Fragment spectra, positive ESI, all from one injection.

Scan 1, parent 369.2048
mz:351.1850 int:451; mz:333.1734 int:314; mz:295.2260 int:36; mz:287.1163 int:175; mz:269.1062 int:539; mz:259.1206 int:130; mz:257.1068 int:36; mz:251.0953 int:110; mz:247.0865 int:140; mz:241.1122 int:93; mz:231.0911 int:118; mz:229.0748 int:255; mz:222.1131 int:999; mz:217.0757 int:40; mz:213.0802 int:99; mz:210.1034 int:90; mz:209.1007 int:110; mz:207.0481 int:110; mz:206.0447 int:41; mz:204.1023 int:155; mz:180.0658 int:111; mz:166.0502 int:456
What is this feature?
Not annotated. RT = 595 s

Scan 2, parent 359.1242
mz:359.1254 int:47 (C18H19N2O6+ (precursor)); mz:313.1181 int:27; mz:295.1075 int:15; mz:261.1269 int:20; mz:200.0926 int:26; mz:176.0345 int:303 (C9H6NO3+ (loss of C9H13NO3)); mz:166.0866 int:337 (C9H12NO2+ (loss of C9H7NO4)); mz:166.0502 int:999 (C8H8NO3+ (loss of C10H11NO3)); mz:149.0600 int:12; mz:148.0395 int:391 (C8H6NO2+); mz:139.0393 int:14; mz:138.0547 int:22; mz:131.0496 int:16; mz:121.0286 int:26; mz:120.0810 int:810 (C8H10N+); mz:120.0448 int:17; mz:103.0543 int:16; mz:95.0493 int:56 (C6H7O+); mz:93.0701 int:12; mz:91.0544 int:13; mz:86.0966 int:12; mz:81.0701 int:16
Annotation?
Ion C18H19N2O6+, likely [M+H]+ of C18H18N2O6; structure open. Confidence 0.84. RT = 589 s

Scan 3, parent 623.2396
mz:488.1711 int:282 (C28H26NO7+ (loss of C8H9NO)); mz:486.1552 int:267 (C28H24NO7+ (loss of C8H11NO)); mz:462.1914 int:204 (C27H28NO6+ (loss of C9H7NO2)); mz:380.1134 int:218 (C21H18NO6+); mz:352.1189 int:93 (C20H18NO5+); mz:351.0869 int:999 (C20H15O6+); mz:335.0915 int:108 (C20H15O5+); mz:325.1073 int:801 (C19H17O5+); mz:323.0917 int:177 (C19H15O5+); mz:308.0675 int:396 (C18H12O5+•); mz:307.0962 int:452 (C19H15O4+); mz:293.0801 int:259 (C18H13O4+); mz:292.0729 int:202 (C18H12O4+•); mz:270.1124 int:190 (C16H16NO3+); mz:265.0859 int:223 (C17H13O3+); mz:237.0913 int:92 (C16H13O2+); mz:233.0601 int:121 (C16H9O2+); mz:201.0549 int:197 (C12H9O3+); mz:162.0552 int:102 (C9H8NO2+); mz:137.0619 int:143; mz:121.0668 int:336; mz:107.0511 int:103
Which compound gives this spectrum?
Ion C36H35N2O8+, likely [M+H]+ of C36H34N2O8; structure open. Class: 2-arylbenzofuran flavonoids. Confidence 0.98. RT = 571 s

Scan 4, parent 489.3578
mz:489.3566 int:999 (C30H49O5+ (precursor)); mz:471.3476 int:668 (C30H47O4+ (loss of H2O)); mz:453.3370 int:340 (C30H45O3+ (loss of 2 H2O)); mz:435.3263 int:150 (C30H43O2+ (loss of 3 H2O)); mz:151.1121 int:273 (C10H15O+); mz:147.1172 int:111 (C11H15+); mz:145.1016 int:160 (C11H13+); mz:133.1013 int:125 (C10H13+); mz:131.0858 int:198 (C10H11+); mz:121.1014 int:128 (C9H13+); mz:119.0856 int:180 (C9H11+); mz:109.1014 int:130 (C8H13+); mz:107.0857 int:173 (C8H11+); mz:105.0700 int:255 (C8H9+); mz:97.1013 int:148 (C7H13+); mz:95.0857 int:249 (C7H11+); mz:95.0492 int:138 (C6H7O+); mz:93.0700 int:234 (C7H9+); mz:91.0544 int:184 (C7H7+); mz:81.0701 int:410 (C6H9+); mz:79.0545 int:166 (C6H7+); mz:71.0860 int:117 (C5H11+)
Best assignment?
Composition C30H49O5+; not identified further. Confidence 0.99. RT = 595 s

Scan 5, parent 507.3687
mz:489.3580 int:999 (C30H49O5+ (loss of H2O)); mz:471.3478 int:588 (C30H47O4+ (loss of 2 H2O)); mz:453.3365 int:339 (C30H45O3+ (loss of 3 H2O)); mz:295.2267 int:411 (C18H31O3+); mz:277.2164 int:707 (C18H29O2+); mz:177.1278 int:359 (C12H17O+); mz:147.1170 int:420 (C11H15+); mz:145.1013 int:341 (C11H13+); mz:133.1014 int:358 (C10H13+); mz:131.0857 int:398 (C10H11+); mz:121.1012 int:445 (C9H13+); mz:119.0858 int:533 (C9H11+); mz:109.1014 int:297 (C8H13+); mz:107.0856 int:478 (C8H11+); mz:105.0700 int:598 (C8H9+); mz:95.0856 int:690 (C7H11+); mz:93.0700 int:649 (C7H9+); mz:91.0543 int:389 (C7H7+); mz:83.0858 int:343 (C6H11+); mz:81.0701 int:957 (C6H9+); mz:79.0545 int:462 (C6H7+); mz:71.0860 int:308 (C5H11+)
What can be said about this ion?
Composition C30H51O6+; not identified further. Confidence 0.98. RT = 594 s

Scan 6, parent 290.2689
mz:290.2689 int:999 (C16H36NO3+ (precursor)); mz:272.2591 int:23 (C16H34NO2+ (loss of H2O)); mz:242.2482 int:453 (C15H32NO+ (loss of CH4O2)); mz:169.0860 int:15; mz:164.0425 int:15; mz:163.0391 int:19; mz:154.0216 int:14; mz:153.0185 int:14; mz:147.0443 int:8; mz:126.0551 int:11; mz:122.0813 int:64 (C4H12NO3+ (loss of C12H24)); mz:118.0865 int:50 (C5H12NO2+ (loss of C11H24O)); mz:103.0393 int:8; mz:88.0759 int:216 (C4H10NO+); mz:86.0601 int:16; mz:85.1012 int:6; mz:85.0284 int:10; mz:84.0446 int:43 (C4H6NO+); mz:74.0604 int:72 (C3H8NO+); mz:71.0859 int:23 (C5H11+)
What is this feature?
Tentative composition C16H36NO3+. Confidence 0.50. RT = 568 s

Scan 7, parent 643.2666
mz:488.1714 int:112 (C28H26NO7+ (loss of C8H13NO2)); mz:462.1919 int:226 (C27H28NO6+ (loss of C9H11NO3)); mz:460.1759 int:128 (C27H26NO6+ (loss of C9H13NO3)); mz:364.1189 int:93 (C21H18NO5+); mz:354.1346 int:173 (C20H20NO5+); mz:328.1546 int:121 (C19H22NO4+); mz:325.1074 int:137 (C19H17O5+); mz:323.0919 int:129 (C19H15O5+); mz:297.1125 int:61 (C18H17O4+); mz:272.1286 int:72 (C16H18NO3+); mz:265.0860 int:84 (C17H13O3+); mz:259.0966 int:784 (C15H15O4+); mz:201.0548 int:431 (C12H9O3+); mz:191.0706 int:75 (C11H11O3+); mz:177.0549 int:176 (C10H9O3+); mz:175.0757 int:94 (C11H11O2+); mz:164.0708 int:117 (C9H10NO2+); mz:137.0600 int:77 (C8H9O2+); mz:133.0286 int:150 (C8H5O2+); mz:121.0650 int:999 (C8H9O+); mz:103.0543 int:60 (C8H7+); mz:93.0701 int:85 (C7H9+)
Best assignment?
Ion C36H39N2O9+, likely [M+H]+ of C36H38N2O9; structure open. Confidence 0.98. RT = 567 s

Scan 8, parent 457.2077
mz:447.3470 int:46; mz:209.1540 int:999 (C13H21O2+); mz:193.1590 int:56 (C13H21O+); mz:191.1434 int:81 (C13H19O+); mz:165.1277 int:385 (C11H17O+); mz:159.0292 int:39; mz:151.1120 int:420 (C10H15O+); mz:149.1328 int:70 (C11H17+); mz:149.0964 int:68 (C10H13O+); mz:137.0963 int:131 (C9H13O+); mz:133.1014 int:76 (C10H13+); mz:127.0392 int:101 (C6H7O3+); mz:121.1013 int:97 (C9H13+); mz:109.1014 int:42 (C8H13+); mz:109.0650 int:51 (C7H9O+); mz:109.0286 int:56 (C6H5O2+); mz:107.0857 int:64 (C8H11+); mz:105.0184 int:40; mz:97.0286 int:45 (C5H5O2+); mz:95.0857 int:40 (C7H11+); mz:85.0286 int:114 (C4H5O2+); mz:81.0338 int:85 (C5H5O+)
What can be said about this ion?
Ion C22H33O10+, likely [M+H]+ of C22H32O10; structure open. Confidence 0.95. RT = 576 s.
Ranked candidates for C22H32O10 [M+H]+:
  15% CC1=CC(=O)CC(C)(C)C1C=CC(C)OC1OC(COC(=O)CC(=O)O)C(O)C(O)C1O (in silico)
  85% none of these

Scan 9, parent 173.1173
mz:173.1175 int:64 (C9H17O3+ (precursor)); mz:155.1068 int:24; mz:137.0962 int:27; mz:131.0858 int:21; mz:119.0857 int:57 (C9H11+ (loss of 3 H2O)); mz:117.0699 int:11; mz:111.0805 int:30; mz:109.1013 int:999 (C8H13+ (loss of CH2O2 + H2O)); mz:107.0856 int:21; mz:95.0857 int:48 (C7H11+ (loss of C2H6O3)); mz:93.0700 int:36; mz:91.0543 int:49 (C7H7+ (loss of C2H10O3)); mz:85.0650 int:37; mz:83.0858 int:106 (C6H11+ (loss of C3H6O3)); mz:81.0701 int:139 (C6H9+ (loss of C3H8O3)); mz:79.0545 int:14; mz:71.0496 int:30
Annotation?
Composition C9H17O3+; not identified further. Confidence 1.00. RT = 593 s

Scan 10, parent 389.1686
mz:389.1691 int:999 (C18H26N2NaO6+ (precursor)); mz:371.2580 int:7; mz:371.1564 int:8; mz:296.2297 int:7; mz:276.0843 int:114 (C12H15NNaO5+ (loss of C6H11NO)); mz:249.0437 int:10; mz:230.0791 int:70 (C11H13NNaO3+ (loss of C7H13NO3)); mz:222.1100 int:15 (C10H17NNaO3+ (loss of C8H9NO3)); mz:208.0970 int:10; mz:191.0015 int:8; mz:176.9858 int:9; mz:176.0324 int:20 (C7H7NNaO3+); mz:160.9914 int:13; mz:154.0842 int:292 (C6H13NNaO2+); mz:132.9958 int:15; mz:109.1013 int:7; mz:105.0700 int:8; mz:95.0855 int:9; mz:93.0700 int:8; mz:91.0545 int:9; mz:81.0701 int:10; mz:79.0545 int:7
Annotation?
Ion C18H26N2NaO6+, likely [M+Na]+ of C18H26N2O6; structure open. Class: Carboxylic acids and derivatives. Confidence 0.96. RT = 593 s

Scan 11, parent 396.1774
mz:396.1765 int:16 (C18H26N3O7+ (precursor)); mz:378.1655 int:27; mz:332.1601 int:15; mz:250.1076 int:30; mz:232.0972 int:32; mz:222.1131 int:999 (C12H16NO3+ (loss of C6H10N2O4)); mz:221.1291 int:488 (C12H17N2O2+ (loss of C6H9NO5)); mz:204.1024 int:238 (C12H14NO2+ (loss of C6H12N2O5)); mz:180.0658 int:45 (C9H10NO3+); mz:178.1230 int:60 (C11H16NO+); mz:166.0503 int:283 (C8H8NO3+); mz:165.0660 int:35; mz:154.0503 int:44 (C7H8NO3+); mz:153.0663 int:20; mz:147.0767 int:189 (C5H11N2O3+); mz:136.0396 int:119 (C7H6NO2+); mz:130.0502 int:184 (C5H8NO3+); mz:129.0662 int:49 (C5H9N2O2+); mz:122.0606 int:13; mz:110.0603 int:44 (C6H8NO+); mz:101.0710 int:26; mz:84.0447 int:102 (C4H6NO+)
What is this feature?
Ion C18H26N3O7+, likely [M+H]+ of C18H25N3O7; structure open. Class: Carboxylic acids and derivatives. Confidence 0.98. RT = 567 s

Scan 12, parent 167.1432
mz:167.1433 int:999 (C11H19O+ (precursor)); mz:149.1327 int:993 (C11H17+ (loss of H2O)); mz:125.0962 int:44 (C8H13O+ (loss of C3H6)); mz:123.1169 int:52 (C9H15+ (loss of C2H4O)); mz:121.1014 int:164 (C9H13+ (loss of C2H6O)); mz:111.0806 int:247 (C7H11O+ (loss of C4H8)); mz:109.1014 int:61 (C8H13+ (loss of C3H6O)); mz:107.0857 int:357 (C8H11+ (loss of C3H8O)); mz:102.9704 int:38; mz:99.0807 int:56 (C6H11O+ (loss of C5H8)); mz:97.1013 int:45 (C7H13+ (loss of C4H6O)); mz:97.0649 int:169 (C6H9O+ (loss of C5H10)); mz:95.0857 int:134 (C7H11+ (loss of C4H8O)); mz:95.0492 int:31 (C6H7O+ (loss of C5H12)); mz:93.0700 int:369 (C7H9+ (loss of C4H10O)); mz:91.0544 int:37 (C7H7+ (loss of C4H12O)); mz:85.0650 int:90 (C5H9O+ (loss of C6H10)); mz:84.9599 int:180; mz:83.0857 int:679 (C6H11+ (loss of C5H8O)); mz:81.0701 int:495 (C6H9+ (loss of C5H10O)); mz:79.0545 int:168 (C6H7+ (loss of C5H12O)); mz:71.0495 int:74 (C4H7O+ (loss of C7H12))
Identity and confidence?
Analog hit: 10-Hydroxydecanoic acid | O=C(O)CCCCCCCCCO | [M+H-2H2O]+ | delta +14.0157 | +CH2. That gives C11H19O+. Suggests one more CH2 (methylated form or homolog). Treat the relationship as a lead only. RT = 595 s

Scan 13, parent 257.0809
mz:257.0809 int:999 (C15H13O4+ (precursor)); mz:229.0612 int:116; mz:227.0706 int:621 (C14H11O3+ (loss of CH2O)); mz:226.0629 int:73 (C14H10O3+•); mz:209.0599 int:48 (C14H9O2+ (loss of CH4O2)); mz:199.0754 int:87 (C13H11O2+ (loss of C2H2O2)); mz:199.0381 int:59; mz:198.0680 int:48; mz:189.0545 int:29 (C11H9O3+ (loss of C4H4O)); mz:183.0804 int:176 (C13H11O+ (loss of C2H2O3)); mz:182.0727 int:132 (C13H10O+•); mz:181.0649 int:61 (C13H9O+ (loss of C2H4O3)); mz:173.0962 int:43 (C12H13O+ (loss of C3O3)); mz:155.0856 int:330 (C12H11+ (loss of C3H2O4)); mz:154.0780 int:108 (C12H10+•); mz:153.0701 int:235 (C12H9+ (loss of C3H4O4)); mz:147.1169 int:33; mz:129.0700 int:94 (C10H9+ (loss of C5H4O4)); mz:115.0542 int:52 (C9H7+ (loss of C6H6O4)); mz:109.1012 int:32; mz:95.0856 int:94; mz:81.0701 int:96
Identity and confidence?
Composition C15H13O4+; not identified further. Confidence 0.99. RT = 574 s

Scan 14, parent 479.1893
mz:479.1893 int:999 (C22H32NaO10+ (precursor)); mz:435.1996 int:383 (C21H32NaO8+ (loss of CO2)); mz:417.1892 int:18 (C21H30NaO7+ (loss of CH2O3)); mz:393.1888 int:99 (C19H30NaO7+ (loss of C3H2O3)); mz:381.1342 int:133; mz:306.2785 int:28; mz:289.0532 int:69 (C9H14NaO9+ (loss of C13H18O)); mz:271.0423 int:28 (C9H12NaO8+); mz:245.0633 int:33 (C8H14NaO7+); mz:231.1359 int:77 (C13H20NaO2+); mz:165.0908 int:14; mz:163.0391 int:18 (C9H7O3+); mz:151.9839 int:20; mz:147.0441 int:25 (C9H7O2+); mz:147.0224 int:17; mz:142.0865 int:16; mz:137.0461 int:70; mz:136.0623 int:16; mz:121.0650 int:16 (C8H9O+); mz:98.9843 int:18; mz:86.0968 int:15; mz:81.0701 int:18 (C6H9+)
What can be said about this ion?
Ion C22H32NaO10+, likely [M+Na]+ of C22H32O10; structure open. Confidence 0.97. RT = 581 s.
Ranked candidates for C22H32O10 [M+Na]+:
  12% CC1=CC(=O)CC(C)(C)C1C=CC(C)OC1OC(COC(=O)CC(=O)O)C(O)C(O)C1O (in silico)
  3% CC(=O)C=CC1=C(C)CC(OC2OC(COC(=O)CC(=O)O)C(O)C(O)C2O)CC1(C)C (in silico)
  85% none of these

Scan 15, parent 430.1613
mz:394.2949 int:62; mz:291.1953 int:61; mz:284.0916 int:53 (C16H14NO4+ (loss of C5H10N2O3)); mz:266.0815 int:124 (C16H12NO3+ (loss of C5H12N2O4)); mz:256.0970 int:999 (C15H14NO3+ (loss of C6H10N2O4)); mz:255.1132 int:603 (C15H15N2O2+ (loss of C6H9NO5)); mz:238.0866 int:667 (C15H12NO2+ (loss of C6H12N2O5)); mz:212.1076 int:140 (C14H14NO+); mz:210.0915 int:53 (C14H12NO+); mz:184.0759 int:68 (C12H10NO+); mz:164.0347 int:67 (C8H6NO3+); mz:160.0395 int:115 (C9H6NO2+); mz:152.0348 int:54 (C7H6NO3+); mz:147.0765 int:186 (C5H11N2O3+); mz:134.0604 int:136 (C8H8NO+); mz:130.0500 int:237 (C5H8NO3+); mz:129.0656 int:92 (C5H9N2O2+); mz:107.0858 int:56 (C8H11+); mz:95.0855 int:61 (C7H11+); mz:93.0701 int:61 (C7H9+); mz:84.0446 int:152 (C4H6NO+); mz:81.0702 int:91 (C6H9+)
Identity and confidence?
Tentative composition C21H24N3O7+. Confidence 0.78. RT = 586 s

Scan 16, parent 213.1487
mz:195.1385 int:76 (C12H19O2+ (loss of H2O)); mz:177.1278 int:73 (C12H17O+ (loss of 2 H2O)); mz:159.1170 int:191 (C12H15+ (loss of 3 H2O)); mz:149.1328 int:398 (C11H17+ (loss of CH2O2 + H2O)); mz:135.1171 int:187 (C10H15+ (loss of C2H6O3)); mz:133.1014 int:218 (C10H13+ (loss of C2H8O3)); mz:131.0858 int:129 (C10H11+ (loss of C2H10O3)); mz:123.1172 int:84 (C9H15+ (loss of C3H6O3)); mz:121.1013 int:169 (C9H13+ (loss of C3H8O3)); mz:117.0701 int:139 (C9H9+ (loss of C3H12O3)); mz:111.0806 int:86 (C7H11O+ (loss of C5H10O2)); mz:107.0857 int:363 (C8H11+ (loss of C4H10O3)); mz:105.0700 int:85 (C8H9+ (loss of C4H12O3)); mz:97.0649 int:140 (C6H9O+ (loss of C6H12O2)); mz:95.0857 int:302 (C7H11+ (loss of C5H10O3)); mz:93.0701 int:633 (C7H9+ (loss of C5H12O3)); mz:91.0544 int:226 (C7H7+ (loss of C5H14O3)); mz:85.0650 int:51 (C5H9O+ (loss of C7H12O2)); mz:83.0858 int:203 (C6H11+ (loss of C6H10O3)); mz:83.0494 int:73 (C5H7O+ (loss of C7H14O2)); mz:81.0702 int:999 (C6H9+ (loss of C6H12O3)); mz:79.0545 int:321 (C6H7+ (loss of C6H14O3))
Which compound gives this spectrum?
Composition C12H21O3+; not identified further. Confidence 1.00. RT = 595 s

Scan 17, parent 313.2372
mz:295.2266 int:999 (C18H31O3+ (loss of H2O)); mz:277.2162 int:602 (C18H29O2+ (loss of 2 H2O)); mz:169.1226 int:276 (C10H17O2+ (loss of C8H16O2)); mz:163.1121 int:214 (C11H15O+ (loss of C7H18O3)); mz:161.1327 int:176 (C12H17+ (loss of C6H16O4)); mz:151.1119 int:173 (C10H15O+ (loss of C8H18O3)); mz:145.1013 int:131 (C11H13+ (loss of C7H20O4)); mz:141.1275 int:679; mz:135.1169 int:203 (C10H15+ (loss of C8H18O4)); mz:133.1013 int:143 (C10H13+ (loss of C8H20O4)); mz:127.1119 int:143 (C8H15O+ (loss of C10H18O3)); mz:121.1013 int:149 (C9H13+ (loss of C9H20O4)); mz:119.0857 int:136 (C9H11+ (loss of C9H22O4)); mz:109.1014 int:233 (C8H13+); mz:107.0857 int:204 (C8H11+); mz:99.0806 int:474 (C6H11O+); mz:95.0857 int:289 (C7H11+); mz:93.0700 int:270 (C7H9+); mz:83.0857 int:132 (C6H11+); mz:81.0701 int:341 (C6H9+); mz:79.0545 int:181 (C6H7+); mz:71.0859 int:491 (C5H11+)
What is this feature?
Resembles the [M+H]+ spectrum of FA 18:2;O (m/z 297.2424); the precursor differs by +O. Likely C18H32O4, observed as [M+H]+. Probably an extra oxygen (hydroxylated or oxidized form); the site is not known. The scaffold is a hypothesis. RT = 578 s

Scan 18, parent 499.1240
mz:499.1235 int:15 (C25H23O11+ (precursor)); mz:447.3480 int:12; mz:319.0815 int:126 (C16H15O7+ (loss of C9H8O4)); mz:163.0392 int:999 (C9H7O3+); mz:145.0286 int:111 (C9H5O2+); mz:135.0442 int:108 (C8H7O2+); mz:117.0336 int:36 (C8H5O+); mz:107.0492 int:12; mz:95.0493 int:18 (C6H7O+); mz:89.0387 int:28 (C7H5+)
What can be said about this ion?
Putatively Isochlorogenic acid A (C25H24O12, [M+H-H2O]+): O=C(O)C1(O)CC(OC(=O)C=Cc2ccc(O)c(O)c2)C(O)C(OC(=O)C=Cc2ccc(O)c(O)c2)C1 The isomer Cynarin (O=C(C=Cc1ccc(O)c(O)c1)OC1CC(OC(=O)C=Cc2ccc(O)c(O)c2)(C(=O)O)CC(O)C1O) fits about as well. RT = 572 s

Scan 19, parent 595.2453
mz:595.2396 int:39 (C35H35N2O7+ (precursor)); mz:458.1607 int:797 (C27H24NO6+ (loss of C8H11NO)); mz:447.3484 int:50; mz:430.1656 int:500 (C26H24NO5+ (loss of C9H11NO2)); mz:364.1152 int:74; mz:293.0808 int:706 (C18H13O4+); mz:283.0970 int:39; mz:267.1017 int:385 (C17H15O3+); mz:252.0784 int:240 (C16H12O3+•); mz:250.0627 int:41; mz:235.0759 int:58 (C16H11O2+); mz:222.1130 int:57 (C12H16NO3+); mz:207.0809 int:45 (C15H11O+); mz:201.0547 int:839 (C12H9O3+); mz:191.0696 int:41 (C11H11O3+); mz:164.0707 int:87 (C9H10NO2+); mz:147.0443 int:82 (C9H7O2+); mz:121.0650 int:999 (C8H9O+); mz:103.0544 int:58 (C8H7+); mz:95.0493 int:42 (C6H7O+); mz:93.0700 int:108 (C7H9+); mz:91.0543 int:51 (C7H7+)
Identity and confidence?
Ion C35H35N2O7+, likely [M+H]+ of C35H34N2O7; structure open. Class: Aryltetralin lignans. Confidence 0.93. RT = 567 s

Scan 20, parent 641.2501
mz:486.1552 int:114 (C28H24NO7+ (loss of C8H13NO2)); mz:462.1917 int:122 (C27H28NO6+ (loss of C9H9NO3)); mz:460.1761 int:141 (C27H26NO6+ (loss of C9H11NO3)); mz:351.0870 int:765 (C20H15O6+); mz:325.1073 int:999 (C19H17O5+); mz:323.0918 int:143 (C19H15O5+); mz:308.0675 int:167 (C18H12O5+•); mz:307.0963 int:537 (C19H15O4+); mz:293.0806 int:302 (C18H13O4+); mz:292.0729 int:229 (C18H12O4+•); mz:278.0571 int:71; mz:270.1126 int:69 (C16H16NO3+); mz:265.0860 int:256 (C17H13O3+); mz:264.0784 int:67; mz:250.0626 int:92; mz:237.0913 int:84 (C16H13O2+); mz:233.0601 int:136 (C16H9O2+); mz:205.0651 int:75 (C15H9O+); mz:201.0549 int:199 (C12H9O3+); mz:145.0650 int:126 (C10H9O+); mz:137.0599 int:102 (C8H9O2+); mz:121.0649 int:255 (C8H9O+)
What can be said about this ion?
Ion C36H37N2O9+, likely [M+H]+ of C36H36N2O9; structure open. Class: 2-arylbenzofuran flavonoids. Confidence 0.99. RT = 571 s.
Ranked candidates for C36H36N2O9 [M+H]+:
  6% COc1cc(C2Oc3c(OC)cc(C=CC(=O)NCC(O)c4ccc(O)cc4)cc3C2C(=O)NCCc2ccc(O)cc2)ccc1O (in silico)
  6% COc1cc(C2Oc3c(OC)cc(C=CC(=O)NCCc4ccc(O)cc4)cc3C2C(=O)NCC(O)c2ccc(O)cc2)ccc1O (in silico)
  88% none of these

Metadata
Sample origin: Solanum lycopersicum
Acquired on: Q Exactive
Sample: extract: methanol-water (1:1); material: Locular Tissue; method: Scherzo column, positive ESI, Q Exactive
Title: Tomato Endophyte Positive Mode
Accession: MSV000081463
